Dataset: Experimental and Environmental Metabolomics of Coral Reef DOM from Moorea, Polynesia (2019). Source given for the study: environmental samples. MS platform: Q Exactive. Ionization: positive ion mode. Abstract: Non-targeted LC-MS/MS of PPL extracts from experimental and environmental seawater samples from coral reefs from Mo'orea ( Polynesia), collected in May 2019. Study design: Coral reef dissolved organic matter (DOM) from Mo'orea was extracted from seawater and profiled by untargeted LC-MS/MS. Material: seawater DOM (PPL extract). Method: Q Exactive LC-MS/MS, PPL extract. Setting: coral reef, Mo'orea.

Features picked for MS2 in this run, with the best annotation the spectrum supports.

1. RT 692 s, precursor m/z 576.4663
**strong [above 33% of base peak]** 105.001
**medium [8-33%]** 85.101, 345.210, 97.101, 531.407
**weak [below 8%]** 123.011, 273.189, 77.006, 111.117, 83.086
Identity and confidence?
Tentative composition C32H66NO5S+. Class: Carboxylic acids and derivatives. Confidence 0.81.
Peaks: m/z 77.006 C2H5OS+; m/z 83.086 C6H11+; m/z 85.101 C6H13+; m/z 97.101 C7H13+; m/z 105.001 C3H5O2S+; m/z 111.117 C8H15+; m/z 123.011 C3H7O3S+; m/z 273.189 C15H29O2S+; m/z 531.407 C30H59O5S+ (loss of C2H7N)

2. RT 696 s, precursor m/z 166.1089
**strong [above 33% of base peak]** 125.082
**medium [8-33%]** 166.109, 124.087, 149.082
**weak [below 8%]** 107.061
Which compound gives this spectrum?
Ion formula C7H12N5+; adduct and structure open. Confidence 1.00.
Peaks: m/z 124.087 C6H10N3+ (loss of CH2N2); m/z 125.082 C5H9N4+ (loss of C2H3N); m/z 149.082 C7H9N4+ (loss of NH3); m/z 166.109 C7H12N5+ precursor

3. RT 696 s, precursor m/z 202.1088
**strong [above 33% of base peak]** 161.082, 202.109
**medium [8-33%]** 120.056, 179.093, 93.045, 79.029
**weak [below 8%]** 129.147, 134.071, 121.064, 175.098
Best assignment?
Ion formula C10H12N5+; adduct and structure open. Confidence 0.99.
Peaks: m/z 79.029 C4H3N2+; m/z 93.045 C5H5N2+; m/z 120.056 C6H6N3+ (loss of C4H6N2); m/z 134.071 C7H8N3+ (loss of C3H4N2); m/z 161.082 C8H9N4+ (loss of C2H3N); m/z 175.098 C9H11N4+ (loss of HCN); m/z 202.109 C10H12N5+ precursor
